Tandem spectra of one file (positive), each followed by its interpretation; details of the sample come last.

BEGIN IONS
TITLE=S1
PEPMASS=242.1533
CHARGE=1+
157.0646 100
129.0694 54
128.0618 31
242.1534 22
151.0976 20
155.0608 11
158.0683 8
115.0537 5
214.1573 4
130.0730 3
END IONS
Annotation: Composition C16H20NO+; not identified further. Class: Piperidines. tR 6.2 min.

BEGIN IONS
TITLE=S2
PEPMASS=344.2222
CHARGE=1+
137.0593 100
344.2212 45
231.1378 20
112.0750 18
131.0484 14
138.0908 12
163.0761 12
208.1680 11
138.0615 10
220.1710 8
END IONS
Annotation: Level 3: related to the [M+H]+ ion of Pipernonaline, O=C(C=CCCCCC=Cc1ccc2c(c1)OCO2)N1CCCCC1, with +H2 (+2.0157 Da). (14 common, 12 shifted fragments) That gives C21H29NO3 ([M+H]+). Treat the relationship as a lead only. tR 6.4 min.

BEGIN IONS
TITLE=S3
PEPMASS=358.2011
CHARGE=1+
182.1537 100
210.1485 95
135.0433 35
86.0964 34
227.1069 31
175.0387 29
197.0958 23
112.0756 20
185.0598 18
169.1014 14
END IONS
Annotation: Composition C21H28NO4+; not identified further. Class: Benzodioxoles. tR 6.2 min.

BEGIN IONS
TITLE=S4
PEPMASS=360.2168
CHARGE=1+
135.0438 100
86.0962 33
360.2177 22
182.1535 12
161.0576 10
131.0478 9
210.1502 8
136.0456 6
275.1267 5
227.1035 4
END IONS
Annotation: Composition C21H30NO4+; not identified further. Class: Benzodioxoles. tR 6.3 min.

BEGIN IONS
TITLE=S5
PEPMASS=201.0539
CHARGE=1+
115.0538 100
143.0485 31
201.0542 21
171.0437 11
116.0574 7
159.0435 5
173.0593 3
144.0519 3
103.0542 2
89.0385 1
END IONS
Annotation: Composition C12H9O3+; not identified further. Class: Benzodioxoles. tR 6.0 min.
Candidates, with the chance of each: Piperic Acid, O=C(O)C=CC=Cc1ccc2c(c1)OCO2 as [M+H-H2O]+ (0.30); 4-(1,3-benzodioxol-5-ylmethylidene)cyclobut-2-en-1-one, O=C1C=CC1=Cc1ccc2c(c1)OCO2 as [M+H]+ (0.03); not listed (0.67)

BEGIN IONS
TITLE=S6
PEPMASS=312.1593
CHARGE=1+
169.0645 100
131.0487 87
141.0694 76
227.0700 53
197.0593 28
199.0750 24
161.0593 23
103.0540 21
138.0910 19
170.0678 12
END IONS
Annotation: Composition C19H22NO3+; not identified further. Class: Benzodioxoles. tR 6.5 min.

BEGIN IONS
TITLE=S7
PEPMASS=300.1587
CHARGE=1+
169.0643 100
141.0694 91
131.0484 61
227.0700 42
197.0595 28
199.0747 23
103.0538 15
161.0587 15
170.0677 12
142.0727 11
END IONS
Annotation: Composition C18H22NO3+; not identified further. Class: Benzodioxoles. tR 6.1 min.

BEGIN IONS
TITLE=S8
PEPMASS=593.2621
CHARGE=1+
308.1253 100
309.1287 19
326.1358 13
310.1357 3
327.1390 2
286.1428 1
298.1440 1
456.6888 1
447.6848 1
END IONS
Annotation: Composition C34H38N2NaO6+; not identified further. tR 6.1 min.

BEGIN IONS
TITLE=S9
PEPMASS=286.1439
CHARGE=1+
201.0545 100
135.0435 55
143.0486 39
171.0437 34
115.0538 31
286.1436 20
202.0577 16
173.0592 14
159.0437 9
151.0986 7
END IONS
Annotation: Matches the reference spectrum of Piperine. Formula C17H19NO3, ion [M+H]+, structure O=C(C=CC=Cc1ccc2c(c1)OCO2)N1CCCCC1. (Alkaloids and derivatives). tR 6.0 min.

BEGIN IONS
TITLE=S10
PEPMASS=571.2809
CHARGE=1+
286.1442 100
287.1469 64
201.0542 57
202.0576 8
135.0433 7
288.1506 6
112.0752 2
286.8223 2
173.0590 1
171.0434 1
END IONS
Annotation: Composition C34H39N2O6+; not identified further. Class: Benzodioxoles. tR 6.0 min.

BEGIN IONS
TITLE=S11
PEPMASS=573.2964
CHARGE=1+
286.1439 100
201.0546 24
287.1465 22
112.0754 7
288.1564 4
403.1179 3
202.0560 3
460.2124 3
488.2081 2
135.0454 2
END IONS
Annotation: Ion C34H41N2O6+, likely [M+H]+ of C34H40N2O6; structure open. Class: Benzodioxoles. tR 6.4 min.
Candidates for C34H40N2O6 [M+H]+, with the chance of each: O=C(C=CC1C(CCc2ccc3c(c2)OCO3)C(C(=O)N2CCCCC2)C1c1ccc2c(c1)OCO2)N1CCCCC1 (0.10); O=C(C=CC1C(c2ccc3c(c2)OCO3)C(CCC(=O)N2CCCCC2)C1c1ccc2c(c1)OCO2)N1CCCCC1 (in silico) (0.09); not listed (0.81)

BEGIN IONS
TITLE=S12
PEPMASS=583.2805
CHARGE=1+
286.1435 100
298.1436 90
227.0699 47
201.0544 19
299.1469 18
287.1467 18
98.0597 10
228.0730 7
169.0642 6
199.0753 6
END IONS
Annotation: Composition C35H39N2O6+; not identified further. tR 6.1 min.

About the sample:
Source given for the study: food metagenome
MS platform: maXis
Extract: ethanol-water (19:1)
Method: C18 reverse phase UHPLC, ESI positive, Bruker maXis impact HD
Food category: food_source_plant
Material: Black_pepper_dried
Setting: solid material, frozen
Study: GFOP - Food - Beverage - Data set 1
